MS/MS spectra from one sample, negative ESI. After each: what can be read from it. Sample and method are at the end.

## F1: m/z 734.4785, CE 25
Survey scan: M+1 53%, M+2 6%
[734.4799 0.554] (precursor)
[688.4545 0.168]
[666.4415 0.091]
[552.6029 0.081]
[472.9373 0.101]
[450.2672 0.155]
[448.2511 0.104]
[437.2792 0.083]
[380.6848 0.092]
[303.2334 0.750] (C20H31O2-)
[301.2163 1.000] (C20H29O2-)
[279.2317 0.137]
[257.2280 0.335] (C19H29-)
[255.2311 0.103]
[253.2168 0.907] (C16H29O2-)
[251.2015 0.293] (C16H27O2-)
[225.1487 0.234] (C13H21O3-)
[196.0367 0.103] (C9H8O5-•)
[185.7856 0.094]
[140.0105 0.128] (C6H4O4-•)
[112.9841 0.092]
[110.9474 0.086]
[80.0560 0.069]
phosphatidylethanolamine; PE 16:1_20:5; C41H70NO8P; [M-H]-. Double-bond positions are not determined. Eluted at 426 s.

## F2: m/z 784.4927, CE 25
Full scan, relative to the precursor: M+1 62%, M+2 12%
[784.4960 0.733] (precursor)
[476.2819 0.098]
[474.2603 0.134]
[422.6592 0.060]
[419.7130 0.070]
[398.4919 0.057]
[327.2330 1.000] (C22H31O2-)
[325.2180 0.267]
[303.2329 0.394] (C20H31O2-)
[301.2202 0.180]
[283.2426 0.392] (C21H31-)
[281.2274 0.316] (C21H29-)
[279.2331 0.554] (C18H31O2-)
[277.2169 0.884] (C18H29O2-)
[239.7716 0.061]
[230.0383 0.114]
[140.0114 0.113] (C2H7NO4P-)
[M-H]- of PE 18:3_22:6, C45H72NO8P (rule-based lipid annotation). Double-bond positions are not determined. Eluted at 427 s.

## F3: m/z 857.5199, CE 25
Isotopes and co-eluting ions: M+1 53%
[857.5168 1.000] (precursor)
[797.6550 0.098]
[301.2180 0.186]
[281.2497 0.149]
[279.2333 0.121] (C18H31O2-)
[277.2177 0.124] (C18H29O2-)
[263.2456 0.047]
[241.0127 0.123]
[152.9948 0.084] (C3H6O5P-)
[M-H]- of PI 36:4, C45H79O13P (rule-based lipid annotation). Only the total of carbons and double bonds is known. Eluted at 428 s.

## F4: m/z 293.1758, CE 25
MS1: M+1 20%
[293.1768 0.395] (precursor)
[249.1861 0.050] (C16H25O2-)
[236.1051 1.000] (C13H16O4-•)
[221.1543 0.715] (C14H21O2-)
[220.1466 0.168] (C14H20O2-•)
[193.1592 0.086] (C13H21O-)
Ion formula C17H25O4-; adduct and structure open. Estimated probability 1.00. Eluted at 428 s.

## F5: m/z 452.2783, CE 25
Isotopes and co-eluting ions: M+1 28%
[452.2773 0.405] (precursor)
[362.0717 0.058]
[301.2408 0.079]
[293.6759 0.060]
[255.2329 1.000] (C16H31O2-)
[226.9823 0.147]
[196.0376 0.119] (C5H11NO5P-)
[170.9427 0.053]
[132.0738 0.053]
[112.9844 0.074]
[M-H]- of LPE 16:0, C21H44NO7P (rule-based lipid annotation). The spectrum gives chain length, not branching or attachment site. Eluted at 430 s.

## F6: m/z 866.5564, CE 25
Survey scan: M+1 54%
[806.5339 1.000] (C45H77NO9P-)
[609.3267 0.111]
[588.7203 0.099]
[480.3085 0.308] (C23H47NO7P-)
[343.2265 0.518] (C22H31O3-)
[327.2333 0.116] (C22H31O2-)
[301.2130 0.298]
[271.2298 0.132] (C19H29N-•)
[255.2327 0.709] (C16H31O2-)
[229.1953 0.220] (C17H25-)
[112.9848 0.478]
[101.0230 0.120]
Lipid PC 38:6;O (C46H80NO9P, [M+HCOO]-); chains and positions are not fixed. Estimated probability 0.91. Eluted at 432 s.

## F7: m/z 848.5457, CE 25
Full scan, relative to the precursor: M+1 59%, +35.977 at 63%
[788.5239 1.000] (C45H75NO8P-)
[502.2925 0.059] (C25H45NO7P-)
[478.2923 0.072] (C23H45NO7P-)
[327.2331 0.374] (C22H31O2-)
[303.2328 0.850] (C20H31O2-)
[301.2195 0.136]
[283.2427 0.148] (C21H31-)
[279.2327 0.146] (C18H31O2-)
[277.2174 0.385] (C18H29O2-)
[253.2171 0.359] (C16H29O2-)
[168.0419 0.051]
Fragments are those of a phosphatidylcholine. Mass fits PC 38:7, C46H78NO8P, as [M+HCOO]-. Sum composition; the individual chains are not resolved. Eluted at 432 s.

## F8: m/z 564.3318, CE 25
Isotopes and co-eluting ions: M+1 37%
[504.3087 0.376] (C25H47NO7P-)
[367.3589 0.361]
[301.2319 0.150]
[279.2325 1.000] (C18H31O2-)
[228.2815 0.246]
[228.2587 0.157]
[168.0655 0.161] (C8H10NO3-)
[134.0246 0.152] (C7H4NO2-)
[110.9460 0.157]
[81.1166 0.124]
Fragments are those of a lysophosphatidylcholine. Mass fits LPC 18:2, C26H50NO7P, as [M+HCOO]-. Eluted at 435 s.

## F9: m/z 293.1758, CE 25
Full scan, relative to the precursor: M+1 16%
[293.1765 0.314] (precursor)
[249.1848 0.060] (C16H25O2-)
[236.1051 1.000] (C13H16O4-•)
[221.1543 0.683] (C14H21O2-)
[220.1468 0.163] (C14H20O2-•)
[193.1593 0.083] (C13H21O-)
Ion formula C17H25O4-; adduct and structure open. Estimated probability 1.00. Eluted at 435 s.

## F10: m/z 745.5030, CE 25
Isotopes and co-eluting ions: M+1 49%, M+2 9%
[745.5033 0.366] (precursor)
[685.5294 1.000]
[281.2486 0.114] (C18H33O2-)
[279.2330 0.485] (C18H31O2-)
[255.2324 0.374] (C16H31O2-)
[253.2167 0.098] (C16H29O2-)
[168.0428 0.110] (C8H8O4-•)
[78.9578 0.042]
Level 3: PG 16:0_18:2 | C40H75O10P | [M-H]-. Double-bond positions are not determined. Eluted at 436 s.

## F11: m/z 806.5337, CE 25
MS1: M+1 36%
[806.5322 1.000] (precursor)
[793.3657 0.109]
[760.9789 0.104]
[719.4561 0.233]
[480.3091 0.159] (C23H47NO7P-)
[415.2205 0.141]
[391.2272 0.154] (C26H31O3-)
[343.2282 0.440] (C22H31O3-)
[311.0701 0.117]
[283.2637 0.627] (C18H35O2-)
[281.2246 0.204] (C14H34O3P-)
[279.2340 0.176]
[255.2336 0.275] (C16H31O2-)
[152.9951 0.144] (C3H6O5P-)
[143.0712 0.109] (C7H11O3-)
[127.0475 0.099]
[115.9188 0.094]
[85.9421 0.104]
[78.9584 0.129] (O3P-)
Ion C45H77NO9P-, likely [M-H]- of C45H78NO9P; structure open. Estimated probability 0.99. Eluted at 436 s.

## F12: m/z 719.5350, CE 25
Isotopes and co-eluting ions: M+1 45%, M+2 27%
[659.5139 1.000] (C36H72N2O6P-)
[483.1048 0.049]
[198.8269 0.043]
[168.0416 0.107]
[110.9463 0.064]
[78.9581 0.059] (O3P-)
Fragments are those of a sphingomyelin. Mass fits SM 32:1;O2, C37H75N2O6P, as [M+HCOO]-. Sum composition; the individual chains are not resolved. Eluted at 436 s.

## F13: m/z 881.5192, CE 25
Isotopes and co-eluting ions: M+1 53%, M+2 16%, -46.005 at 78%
[881.5191 1.000] (precursor)
[625.2769 0.019] (C31H46O11P-)
[571.2882 0.043] (C25H48O12P-)
[553.2794 0.117] (C25H46O11P-)
[463.2256 0.013] (C25H36O6P-)
[409.2349 0.008] (C19H38O7P-)
[391.2258 0.109] (C19H36O6P-)
[327.2325 0.138] (C22H31O2-)
[315.0494 0.017]
[301.2042 0.008]
[297.0389 0.026]
[283.2431 0.062] (C21H31-)
[259.0220 0.018] (C6H12O9P-)
[255.2328 0.191] (C16H31O2-)
[241.0116 0.195] (C6H10O8P-)
[223.0008 0.045] (C6H8O7P-)
[152.9949 0.050] (C3H6O5P-)
[97.9454 0.035]
[78.9579 0.015]
Lipid: PI 16:0_22:6 (C47H79O13P, [M-H]-). Eluted at 437 s.

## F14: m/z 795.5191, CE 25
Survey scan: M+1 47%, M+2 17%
[795.5179 0.635] (precursor)
[303.2327 1.000] (C20H31O2-)
[281.2484 0.899] (C18H33O2-)
[259.2436 0.065] (C19H31-)
[152.9945 0.057]
Level 3: PG 18:1_20:4 | C44H77O10P | [M-H]-. Eluted at 437 s.

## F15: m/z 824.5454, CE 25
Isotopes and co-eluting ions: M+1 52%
[764.5239 0.542] (C43H75NO8P-)
[502.2953 0.062]
[279.2328 1.000] (C18H31O2-)
[277.2172 0.346] (C18H29O2-)
Lipid: PC 18:2_18:3 (C44H78NO8P, [M+HCOO]-). Double-bond positions are not determined. Eluted at 438 s.

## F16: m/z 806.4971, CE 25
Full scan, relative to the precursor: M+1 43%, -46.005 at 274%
[719.4684 0.702]
[480.3152 0.061]
[463.2255 0.077] (C25H36O6P-)
[433.2412 0.062]
[409.2370 0.333] (C26H33O4-)
[391.2254 0.707] (C19H36O6P-)
[343.2283 0.147] (C22H31O3-)
[327.2329 0.231] (C22H31O2-)
[301.2435 0.109]
[301.2033 0.159]
[283.2631 0.172] (C18H35O2-)
[279.2326 0.109] (C18H31O2-)
[255.2330 1.000] (C16H31O2-)
[168.0558 0.068]
[152.9951 0.439] (C3H6O5P-)
[78.9579 0.206]
Level 3: PS 16:0_22:6 | C44H74NO10P | [M-H]-. Eluted at 438 s.

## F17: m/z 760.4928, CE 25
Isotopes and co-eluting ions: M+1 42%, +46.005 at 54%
[760.4920 0.405] (precursor)
[476.2785 0.059] (C23H43NO7P-)
[474.2637 0.084]
[303.2331 1.000] (C20H31O2-)
[301.2178 0.591] (C20H29O2-)
[279.2327 0.518] (C18H31O2-)
[277.2174 0.420] (C18H29O2-)
[259.2433 0.077] (C19H31-)
[257.2275 0.106] (C19H29-)
[196.0377 0.043] (C5H11NO5P-)
[140.0111 0.081] (C2H7NO4P-)
Level 3: PE 38:7 | C43H72NO8P | [M-H]-. Only the total of carbons and double bonds is known. Eluted at 440 s.

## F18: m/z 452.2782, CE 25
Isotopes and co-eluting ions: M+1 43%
[452.2766 0.397] (precursor)
[366.7023 0.053]
[301.2240 0.055]
[255.2333 1.000] (C16H31O2-)
[204.9275 0.054]
[196.0371 0.064] (C5H11NO5P-)
LPE 16:0, C21H44NO7P, [M-H]-; lysophosphatidylethanolamine by its class-specific fragments. Eluted at 442 s.

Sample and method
Source: Mus musculus
Instrument: Thermo Q Exactive Plus Orbitrap
Treatment: 24 h fasting, no NAC
Method: negative mode, reversed phase C18
Material: liver
Genotype: wild type
Sample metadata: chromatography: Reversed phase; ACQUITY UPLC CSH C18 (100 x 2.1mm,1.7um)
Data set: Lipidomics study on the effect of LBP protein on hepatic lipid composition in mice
